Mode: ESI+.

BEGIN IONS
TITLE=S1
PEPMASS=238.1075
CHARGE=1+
84.0808 136 C5H10N+
120.0808 973 C8H10N+
121.0842 133
132.0808 459 C9H10N+
146.0964 297 C10H12N+
174.0914 120 C11H12NO+
178.0860 207 C10H12NO2+
192.1017 999 C11H14NO2+
193.1058 85
238.1066 294 C12H16NO4+ (precursor)
END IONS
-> C12H16NO4+; most likely C12H15NO4 as [M+H]+. No structure assigned. Class: Carboxylic acids and derivatives. Elutes at 33 s.
Ranked candidates for C12H15NO4 [M+H]+: 2-[(2-methoxyacetyl)amino]-3-phenylpropanoic acid, COCC(=O)NC(Cc1ccccc1)C(=O)O 10%; 2-(2-carboxyethylamino)-3-phenylpropanoic acid, O=C(O)CCNC(Cc1ccccc1)C(=O)O (in silico) 5%; something else 85%

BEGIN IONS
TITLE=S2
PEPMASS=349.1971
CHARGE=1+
72.0810 250 C4H10N+
84.0809 135 C5H10N+
86.0966 122 C5H12N+
150.0914 432 C9H12NO+
152.1070 114 C9H14NO+
168.1019 142 C9H14NO2+
173.1287 114 C8H17N2O2+
186.1125 331 C9H16NO3+
295.1646 999 C15H23N2O4+
313.1747 122 C15H25N2O5+
END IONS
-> C15H29N2O7+; most likely C15H28N2O7 as [M+H]+. No structure assigned. Class: Carboxylic acids and derivatives. Elutes at 32 s.

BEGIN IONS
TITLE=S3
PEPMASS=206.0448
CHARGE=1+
80.0496 128
81.0337 89 C5H5O+
84.0808 63
86.0964 32
100.0757 46
108.0444 999 C6H6NO+
146.0447 44
160.0394 102 C9H6NO2+
178.0498 200 C9H8NO3+
206.0445 46 C10H8NO4+ (precursor)
END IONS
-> The ion is C10H8NO4+. Elutes at 35 s.

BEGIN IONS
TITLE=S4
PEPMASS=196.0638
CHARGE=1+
71.0494 153 C4H7O+
87.0441 49 C4H7O2+
108.0113 42 C2H6NO2S+
110.0601 59 C6H8NO+
126.0220 999 C2H8NO3S+
END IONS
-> C6H14NO4S+; most likely C6H13NO4S as [M+H]+. No structure assigned. Elutes at 24 s.
Ranked candidates for C6H13NO4S [M+H]+: 2-(butanoylamino)ethanesulfonic acid, CCCC(=O)NCCS(=O)(=O)O (in silico) 14%; something else 86%

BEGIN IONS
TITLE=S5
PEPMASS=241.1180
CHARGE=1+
83.0605 775 C4H7N2+
84.0445 661 C4H6NO+
86.0965 999 C5H12N+
127.0501 482 C5H7N2O2+
129.0658 312 C5H9N2O2+
132.1018 420 C6H14NO2+
196.1448 284
197.1286 889 C10H17N2O2+
207.1137 304
225.1236 435
END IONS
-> The ion is C11H17N2O4+. Another ion of the same compound would help confirm this. Elutes at 31 s.

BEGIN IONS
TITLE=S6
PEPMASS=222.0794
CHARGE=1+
61.0111 146 C2H5S+
84.0809 119 C5H10N+
88.0394 126 C3H6NO2+
108.0444 809 C6H6NO+
128.0706 999 C6H10NO2+
133.0318 356 C5H9O2S+
176.0739 753 C7H14NO2S+
178.0498 361
206.0449 397
222.0774 193 C8H16NO4S+ (precursor)
END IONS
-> C8H16NO4S+; most likely C8H15NO4S as [M+H]+. No structure assigned. Class: Carboxylic acids and derivatives. Elutes at 24 s.

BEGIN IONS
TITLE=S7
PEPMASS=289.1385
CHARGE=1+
70.0654 172 C4H8N+
84.0808 92 C5H10N+
175.0866 158 C10H11N2O+
175.1190 84
189.1022 90 C11H13N2O+
217.0973 167 C12H13N2O2+
235.1077 98 C12H15N2O3+
253.1181 100 C12H17N2O4+
271.1283 238 C12H19N2O5+
289.1389 999 C12H21N2O6+ (precursor)
END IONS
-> C12H21N2O6+; most likely C12H20N2O6 as [M+H]+. No structure assigned. Class: Diazines. Elutes at 22 s.
Ranked candidates for C12H20N2O6 [M+H]+: 4-[6-(2,3,4-trihydroxybutyl)pyrazin-2-yl]butane-1,2,3-triol, OCC(O)C(O)Cc1cncc(CC(O)C(O)CO)n1 9%; 4-[5-(2,3,4-trihydroxybutyl)pyrazin-2-yl]butane-1,2,3-triol, OCC(O)C(O)Cc1cnc(CC(O)C(O)CO)cn1 (in silico) 8%; 1-[5-(3,4-dihydroxybutyl)pyrazin-2-yl]butane-1,2,3,4-tetrol, OCC(O)CCc1cnc(C(O)C(O)C(O)CO)cn1 4%; something else 79%

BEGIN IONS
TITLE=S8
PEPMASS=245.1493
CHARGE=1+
58.0656 29 C3H8N+
60.0812 40 C3H10N+
70.0654 144 C4H8N+
84.0808 36 C5H10N+
100.0756 77 C5H10NO+
112.0505 38
140.0707 40 C7H10NO2+
186.1001 37
230.0897 27
245.1497 999 C11H21N2O4+ (precursor)
END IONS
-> The ion is C11H21N2O4+. Elutes at 18 s.

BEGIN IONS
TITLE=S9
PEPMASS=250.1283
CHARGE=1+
72.0810 105 C4H10N+
84.0808 77 C5H10N+
100.0757 91 C5H10NO+
101.0597 73 C5H9O2+
126.0219 286
186.1125 232 C9H16NO3+
196.0968 203 C10H14NO3+
214.1074 287 C10H16NO4+
232.1180 999 C10H18NO5+
250.1288 167 C10H20NO6+ (precursor)
END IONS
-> C10H20NO6+; most likely C10H19NO6 as [M+H]+. No structure assigned. Elutes at 17 s.
Ranked candidates for C10H19NO6 [M+H]+: CC(C)C(NCC1(O)OCC(O)C1O)C(=O)O (in silico) 12%; CC(C)C(NCC(=O)C(O)C(O)CO)C(=O)O 8%; something else 80%

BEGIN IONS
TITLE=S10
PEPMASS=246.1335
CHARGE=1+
70.0654 123 C4H8N+
72.0810 104 C4H10N+
86.0965 425 C5H12N+
87.0315 103
131.0577 220
182.1172 254 C10H16NO2+
200.1280 999 C10H18NO3+
218.1388 137 C10H20NO4+
228.1212 393
246.1305 250
END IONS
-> The ion is C11H20NO5+. Class: Carboxylic acids and derivatives. Elutes at 24 s.

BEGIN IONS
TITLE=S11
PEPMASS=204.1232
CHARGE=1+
86.0965 382 C5H12N+
88.0393 137 C3H6NO2+
90.0550 125 C3H8NO2+
98.0964 117 C6H12N+
140.0704 71 C7H10NO2+
140.1070 71 C8H14NO+
144.0655 67 C6H10NO3+
144.1018 98 C7H14NO2+
158.1176 999 C8H16NO2+
204.1231 110 C9H18NO4+ (precursor)
END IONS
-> The ion is C9H18NO4+. Class: Carboxylic acids and derivatives. Elutes at 27 s.

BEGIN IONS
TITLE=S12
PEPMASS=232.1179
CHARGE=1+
72.0810 446 C4H10N+
84.0809 288 C5H10N+
88.0757 209 C4H10NO+
128.0705 241 C6H10NO2+
168.1019 182 C9H14NO2+
172.0968 179 C8H14NO3+
186.1125 500 C9H16NO3+
186.9679 180
214.1069 391 C10H16NO4+
232.1173 999 C10H18NO5+ (precursor)
END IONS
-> The ion is C10H18NO5+. Elutes at 19 s.

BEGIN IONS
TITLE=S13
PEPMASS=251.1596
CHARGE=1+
70.0654 75 C4H8N+
72.0810 999 C4H10N+
84.0809 140 C5H10N+
89.1073 53 C4H13N2+
198.1124 332 C10H16NO3+
215.1392 200 C10H19N2O3+
216.1232 346 C10H18NO4+
233.1495 140 C10H21N2O4+
234.1331 90 C10H20NO5+
251.1599 542 C10H23N2O5+ (precursor)
END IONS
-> C10H23N2O5+; most likely C10H22N2O5 as [M+H]+. No structure assigned. Class: Organooxygen compounds. Elutes at 14 s.
Ranked candidates for C10H22N2O5 [M+H]+: NCCCCNCC(=O)C(O)C(O)C(O)CO (in silico) 5%; NCCCCNC1C(O)OC(CO)C(O)C1O (in silico) 4%; NCCCCNCC1(O)OC(CO)C(O)C1O (in silico) 4%; NCCCCNC(C=O)C(O)C(O)C(O)CO (in silico) 3%; something else 84%

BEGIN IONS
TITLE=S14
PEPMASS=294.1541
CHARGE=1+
86.0965 252 C5H12N+
88.0393 861 C3H6NO2+
132.1019 195 C6H14NO2+
144.1019 999 C7H14NO2+
210.1124 160 C11H16NO3+
230.1387 451 C11H20NO4+
248.1490 135 C11H22NO5+
258.1333 431 C12H20NO5+
276.1437 662 C12H22NO6+
294.1543 142 C12H24NO7+ (precursor)
END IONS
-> C12H24NO7+; most likely C12H23NO7 as [M+H]+. No structure assigned. Class: Carboxylic acids and derivatives. Elutes at 23 s.

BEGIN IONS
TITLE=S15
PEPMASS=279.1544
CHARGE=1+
81.0336 231 C5H5O+
84.0809 999 C5H10N+
86.0965 155 C5H12N+
104.1069 422 C5H14NO+
128.0705 863 C6H10NO2+
130.0862 471 C6H12NO2+
221.0186 567
225.1234 485 C11H17N2O3+
243.1337 145 C11H19N2O4+
279.1547 328 C11H23N2O6+ (precursor)
END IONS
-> C11H23N2O6+; most likely C11H22N2O6 as [M+H]+. No structure assigned. Class: Carboxylic acids and derivatives. Elutes at 14 s.
Ranked candidates for C11H22N2O6 [M+H]+: NC(CCCCNCC(=O)C(O)C(O)CO)C(=O)O 40%; NC(CCCCNCC1(O)OCC(O)C1O)C(=O)O 23%; something else 37%

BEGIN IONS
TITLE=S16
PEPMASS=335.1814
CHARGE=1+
70.0654 110 C4H8N+
84.0809 226 C5H10N+
86.0965 347 C5H12N+
164.1070 362 C10H14NO+
166.1227 140 C10H16NO+
200.1281 324 C10H18NO3+
213.1236 102 C10H17N2O3+
253.1542 103 C13H21N2O3+
281.1491 999 C14H21N2O4+
299.1590 125 C14H23N2O5+
END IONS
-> C14H27N2O7+; most likely C14H26N2O7 as [M+H]+. No structure assigned. Elutes at 27 s.

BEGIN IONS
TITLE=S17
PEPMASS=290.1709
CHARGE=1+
70.0654 105 C4H8N+
74.0602 74 C3H8NO+
84.0808 149 C5H10N+
86.0965 816 C5H12N+
120.0655 200 C4H10NO3+
143.1179 999 C7H15N2O+
171.1128 163 C8H15N2O2+
173.1284 257 C8H17N2O2+
201.1230 75 C9H17N2O3+
272.1609 138 C12H22N3O4+
END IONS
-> C12H24N3O5+; most likely C12H23N3O5 as [M+H]+. No structure assigned. Class: Carboxylic acids and derivatives. Elutes at 32 s.
Ranked candidates for C12H23N3O5 [M+H]+: Leu-Ser-Ala, CC(C)CC(N)C(=O)NC(CO)C(=O)NC(C)C(=O)O 8%; Ser-Leu-Ala, CC(C)CC(NC(=O)C(N)CO)C(=O)NC(C)C(=O)O 7%; Gly-Leu-Thr, CC(C)CC(NC(=O)CN)C(=O)NC(C(=O)O)C(C)O 6%; something else 79%

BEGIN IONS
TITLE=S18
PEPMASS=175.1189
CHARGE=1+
60.0560 589
70.0654 999 C4H8N+
113.0709 270 C5H9N2O+
115.0866 139 C5H11N2O+
116.0706 637 C5H10NO2+
128.0705 170
130.0975 208 C5H12N3O+
158.0925 194 C6H12N3O2+
159.0764 382
175.1190 668 C6H15N4O2+ (precursor)
END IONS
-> Formula C6H14N4O2, ion [M+H]+. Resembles Arginine (C(=O)(O)C(N)CCCNC(=N)N) but not peak for peak; possibly an isomer. Compound class: Carboxylic acids and derivatives. Elutes at 15 s.

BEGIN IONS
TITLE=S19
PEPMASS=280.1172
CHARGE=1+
70.0654 907 C4H8N+
72.0810 360 C4H10N+
84.0808 438 C5H10N+
120.0808 688 C8H10N+
131.0573 248
132.0808 330 C9H10N+
205.9773 284
234.1127 999 C13H16NO3+
262.1069 644 C14H16NO4+
280.1163 530 C14H18NO5+ (precursor)
END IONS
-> The ion is C14H18NO5+. Class: Carboxylic acids and derivatives. Elutes at 32 s.

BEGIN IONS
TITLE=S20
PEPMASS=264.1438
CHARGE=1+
86.0965 220 C5H12N+
131.0576 145
132.1018 56 C6H14NO2+
182.1175 172 C10H16NO2+
200.1280 999 C10H18NO3+
201.1315 59
218.1388 260 C10H20NO4+
228.1230 522 C11H18NO4+
246.1334 717 C11H20NO5+
247.1365 52
END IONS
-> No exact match. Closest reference: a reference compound, CC(C)CC(NC(C=O)C(O)C(O)C(O)CO)C(=O)O ([M+H]+ 294.1547), shifted by -30.0106 (-CH2O). 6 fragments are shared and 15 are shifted. That gives C11H21NO6 ([M+H]+). The scaffold is a hypothesis. Elutes at 23 s.

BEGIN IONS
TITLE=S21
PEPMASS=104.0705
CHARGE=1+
58.0655 83
60.0812 176 C3H10N+
69.0338 241 C4H5O+
86.0601 239 C4H8NO+
87.0441 999 C4H7O2+
104.0707 52 C4H10NO2+ (precursor)
END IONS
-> Neutral formula C4H9NO2 ([M+H]+); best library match gamma-Aminobutyric acid, SMILES NCCCC(=O)O. Could also be 3-aminoisobutanoic acid (CC(CN)C(=O)O). Belongs to Carboxylic acids and derivatives. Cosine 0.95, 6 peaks. Elutes at 17 s.

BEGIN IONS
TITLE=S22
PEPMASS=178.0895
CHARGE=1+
58.0656 53 C3H8N+
61.0110 53 C2H5S+
84.0808 184 C5H10N+
87.0263 75 C4H7S+
102.0549 82 C4H8NO2+
130.0863 189 C6H12NO2+
132.0841 255 C6H14NS+
133.0317 999 C5H9O2S+
134.0353 31
178.0895 286 C7H16NO2S+ (precursor)
END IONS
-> The ion is C7H16NO2S+. Class: Carboxylic acids and derivatives. Elutes at 22 s.

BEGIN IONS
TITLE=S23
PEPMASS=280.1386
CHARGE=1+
72.0810 139 C4H10N+
84.0809 304 C5H10N+
118.0863 149 C5H12NO2+
130.0863 609 C6H12NO2+
196.0967 172 C10H14NO3+
216.1232 248 C10H18NO4+
244.0814 131
244.1177 345 C11H18NO5+
262.1282 999 C11H20NO6+
280.1378 200 C11H22NO7+ (precursor)
END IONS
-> C11H22NO7+; most likely C11H21NO7 as [M+H]+. No structure assigned. Class: Carboxylic acids and derivatives. Elutes at 19 s.
Ranked candidates for C11H21NO7 [M+H]+: CC(C)C(NCC(=O)C(O)C(O)C(O)CO)C(=O)O 14%; N-(1-Deoxy-1-fructosyl)valine, CC(C)C(NCC1(O)OC(CO)C(O)C1O)C(=O)O 11%; N-(1-deoxy-fructopyranos-1-yl)-valine betaine, CC(C)C(NCC1(O)OCC(O)C(O)C1O)C(=O)O 9%; something else 66%

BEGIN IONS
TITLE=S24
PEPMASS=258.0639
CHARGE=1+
96.0443 126 C5H6NO+
104.1069 999 C5H14NO+
114.0662 117
126.0219 122 C2H8NO3S+
138.0220 232 C3H8NO3S+
168.0326 97 C4H10NO4S+
180.0325 191 C5H10NO4S+
204.0325 339 C7H10NO4S+
222.0432 344 C7H12NO5S+
240.0536 988 C7H14NO6S+
END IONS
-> C7H16NO7S+; most likely C7H15NO7S as [M+H]+. No structure assigned. Elutes at 18 s.
Ranked candidates for C7H15NO7S [M+H]+: O=CC(O)C(O)C(O)CNCCS(=O)(=O)O (in silico) 20%; something else 80%

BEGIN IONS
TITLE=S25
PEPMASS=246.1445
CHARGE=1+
69.0702 226 C5H9+
86.0965 595 C5H12N+
87.0554 566 C3H7N2O+
110.0237 231 C5H4NO2+
141.1022 715 C7H13N2O+
166.0863 999 C9H12NO2+
187.1077 595 C8H15N2O3+
200.1422 210
212.0918 886
229.1183 399 C10H17N2O4+
END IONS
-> C10H20N3O4+; most likely C10H19N3O4 as [M+H]+. No structure assigned. Class: Carboxylic acids and derivatives. Elutes at 31 s.
Ranked candidates for C10H19N3O4 [M+H]+: Asparaginyl-Isoleucine, CCC(C)C(NC(=O)C(N)CC(N)=O)C(=O)O 18%; Asn-Leu, CC(C)CC(NC(=O)C(N)CC(N)=O)C(=O)O 4%; something else 78%

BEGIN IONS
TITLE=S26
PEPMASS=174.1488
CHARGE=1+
58.0656 75 C3H8N+
59.0734 48
60.0812 168 C3H10N+
69.0337 49 C4H5O+
70.0654 43 C4H8N+
84.0810 35 C5H10N+
86.0965 114 C5H12N+
100.0757 36 C5H10NO+
128.0706 128
174.1488 999 C9H20NO2+ (precursor)
END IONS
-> The ion is C9H20NO2+. Elutes at 26 s.

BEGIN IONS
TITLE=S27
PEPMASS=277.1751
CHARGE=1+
81.0336 97 C5H5O+
84.0808 293 C5H10N+
86.0965 137 C5H12N+
128.1069 131 C7H14NO+
130.0862 101 C6H12NO2+
145.1335 76 C7H17N2O+
164.1069 231 C10H14NO+
223.1442 999 C12H19N2O2+
224.1474 74
277.1753 103 C12H25N2O5+ (precursor)
END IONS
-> C12H25N2O5+; most likely C12H24N2O5 as [M+H]+. No structure assigned. Class: Organooxygen compounds. Elutes at 21 s.
Ranked candidates for C12H24N2O5 [M+H]+: CC(=O)NCCCCCNCC(=O)C(O)C(O)CO (in silico) 15%; CC(=O)NCCCCCNCC1(O)OCC(O)C1O (in silico) 5%; something else 80%

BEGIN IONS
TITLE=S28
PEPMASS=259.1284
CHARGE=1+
70.0654 465 C4H8N+
72.0810 397 C4H10N+
84.0808 999 C5H10N+
86.0965 708 C5H12N+
114.0661 270
126.0913 315 C7H12NO+
130.0863 539 C6H12NO2+
157.1335 305 C8H17N2O+
206.0449 341
214.1436 318
END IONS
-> C11H19N2O5+; most likely C11H18N2O5 as [M+H]+. No structure assigned. Class: Carboxylic acids and derivatives. Elutes at 27 s.

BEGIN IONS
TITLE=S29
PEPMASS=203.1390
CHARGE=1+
72.0446 38
86.0965 999 C5H12N+
98.0964 37
114.0550 195 C5H8NO2+
144.1019 43 C7H14NO2+
158.1176 262 C8H16NO2+
END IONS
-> C9H19N2O3+; most likely C9H18N2O3 as [M+H]+. No structure assigned. Class: Carboxylic acids and derivatives. Elutes at 23 s.
Ranked candidates for C9H18N2O3 [M+H]+: Leu-ala, CC(C)CC(N)C(=O)NC(C)C(=O)O 22%; H-ile-ala-oh, CCC(C)C(N)C(=O)NC(C)C(=O)O 6%; something else 72%

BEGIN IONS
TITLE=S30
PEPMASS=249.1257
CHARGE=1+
56.0499 272 C3H6N+
72.0810 999 C4H10N+
84.0810 190 C5H10N+
86.0964 130 C5H12N+
104.0528 630 C4H10NS+
116.0706 135 C5H10NO2+
150.0585 235 C5H12NO2S+
201.1232 112 C9H17N2O3+
232.0607 114
249.1240 491 C10H21N2O3S+ (precursor)
END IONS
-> C10H21N2O3S+; most likely C10H20N2O3S as [M+H]+. No structure assigned. Class: Carboxylic acids and derivatives. Elutes at 33 s.

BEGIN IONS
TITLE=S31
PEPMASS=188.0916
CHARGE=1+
70.0654 438 C4H8N+
72.0810 303 C4H10N+
84.0445 154 C4H6NO+
84.0809 278 C5H10N+
100.0756 116 C5H10NO+
112.9998 433
126.0914 180 C7H12NO+
128.0706 999 C6H10NO2+
142.0863 506 C7H12NO2+
188.0908 422 C8H14NO4+ (precursor)
END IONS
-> C8H14NO4+; most likely C8H13NO4 as [M+H]+. No structure assigned. Elutes at 19 s.

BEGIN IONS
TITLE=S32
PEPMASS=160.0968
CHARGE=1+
70.0654 54 C4H8N+
86.0601 107 C4H8NO+
98.0600 718 C5H8NO+
101.0597 41 C5H9O2+
113.9637 171
124.0757 112 C7H10NO+
131.9742 78
142.0863 999 C7H12NO2+
143.0898 51
160.0968 300 C7H14NO3+ (precursor)
END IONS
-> The ion is C7H14NO3+. Class: Pyrrolidines. Elutes at 23 s.

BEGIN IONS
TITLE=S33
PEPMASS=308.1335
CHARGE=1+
60.0560 320
84.0809 318 C5H10N+
86.0965 379 C5H12N+
164.1070 374 C10H14NO+
210.1125 427 C11H16NO3+
244.1178 801 C11H18NO5+
262.1281 480 C11H20NO6+
272.1125 999 C12H18NO6+
290.1234 529 C12H20NO7+
308.1316 301 C12H22NO8+ (precursor)
END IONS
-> C12H22NO8+; most likely C12H21NO8 as [M+H]+. No structure assigned. Class: Carboxylic acids and derivatives. Elutes at 24 s.
Ranked candidates for C12H21NO8 [M+H]+: CC(C)CC(NC(=O)C1OC(O)C(O)C(O)C1O)C(=O)O (in silico) 14%; CCC(C)C(NC(=O)C1OC(O)C(O)C(O)C1O)C(=O)O (in silico) 3%; something else 83%

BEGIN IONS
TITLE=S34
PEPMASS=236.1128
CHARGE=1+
86.0601 179 C4H8NO+
87.0441 182
97.0284 149 C5H5O2+
98.0600 156 C5H8NO+
104.1069 95
164.0706 107 C9H10NO2+
182.0811 311 C9H12NO3+
200.0916 359 C9H14NO4+
218.1024 999 C9H16NO5+
236.1127 176 C9H18NO6+ (precursor)
END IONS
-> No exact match. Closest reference: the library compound, CC(CO)NC(C=O)C(O)C(O)C(O)CO ([M+H]+ 238.1285), shifted by -2.0157 (-H2). (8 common, 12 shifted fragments) Likely C9H17NO6, observed as [M+H]+. The link is tentative. Elutes at 16 s.

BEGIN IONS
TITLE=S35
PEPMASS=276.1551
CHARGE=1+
60.0448 178 C2H6NO+
69.0450 226 C3H5N2+
84.0808 223 C5H10N+
86.0965 999 C5H12N+
99.0553 385 C4H7N2O+
117.0659 448 C4H9N2O2+
126.0913 151 C7H12NO+
130.0862 156 C6H12NO2+
132.1019 713 C6H14NO2+
145.0608 406 C5H9N2O3+
END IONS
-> C11H22N3O5+; most likely C11H21N3O5 as [M+H]+. No structure assigned. Class: Carboxylic acids and derivatives. Elutes at 34 s.
Ranked candidates for C11H21N3O5 [M+H]+: Gly-Ser-Leu, CC(C)CC(NC(=O)C(CO)NC(=O)CN)C(=O)O 41%; Gly-Ser-Ile, CCC(C)C(NC(=O)C(CO)NC(=O)CN)C(=O)O 6%; something else 53%

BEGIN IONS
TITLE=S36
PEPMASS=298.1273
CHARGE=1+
84.0809 255
120.0808 481 C8H10N+
131.0577 188
132.0808 296 C9H10N+
166.0864 177 C9H12NO2+
216.1019 196 C13H14NO2+
234.1124 999 C13H16NO3+
252.1225 195 C13H18NO4+
262.1071 742 C14H16NO4+
280.1174 963 C14H18NO5+
END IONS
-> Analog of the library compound (O=CC(NC(Cc1ccccc1)C(=O)O)C(O)C(O)C(O)CO); mass difference -30.0106, -CH2O. 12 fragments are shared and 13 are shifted. Ion C14H20NO6+, neutral C14H19NO6. The link is tentative. Elutes at 30 s.

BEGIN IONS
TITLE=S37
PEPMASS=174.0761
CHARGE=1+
60.0560 82
70.0654 147 C4H8N+
82.0652 146 C5H8N+
114.0548 62 C5H8NO2+
116.0705 87 C5H10NO2+
128.0705 999 C6H10NO2+
128.1068 40
129.0740 45
174.0761 246 C7H12NO4+ (precursor)
END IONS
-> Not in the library, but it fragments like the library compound (CCC(NC(C)C(=O)O)C(=O)O) offset by -2.0157 = -H2. (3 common, 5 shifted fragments) Likely C7H11NO4, observed as [M+H]+. Suggests two fewer hydrogens (one more ring or double bond). Treat the relationship as a lead only. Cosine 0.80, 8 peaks. Elutes at 18 s.

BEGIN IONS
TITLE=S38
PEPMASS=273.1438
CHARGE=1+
70.0654 233 C4H8N+
84.0809 205 C5H10N+
86.0965 96 C5H12N+
114.0663 150
130.0865 101 C6H12NO2+
177.1022 161 C10H13N2O+
219.1129 241 C12H15N2O2+
237.1237 194 C12H17N2O3+
255.1335 383 C12H19N2O4+
273.1445 999 C12H21N2O5+ (precursor)
END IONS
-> C12H21N2O5+; most likely C12H20N2O5 as [M+H]+. No structure assigned. Class: Diazines. Elutes at 25 s.

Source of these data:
Sample origin: Mus musculus
MS platform: Q Exactive
Preparation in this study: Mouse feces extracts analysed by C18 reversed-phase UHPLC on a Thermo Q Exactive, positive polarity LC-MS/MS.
Sample: medium: normal chow diet; material: feces; genotype: ob/ob leptin-deficient
Project: SEED - Fpr1
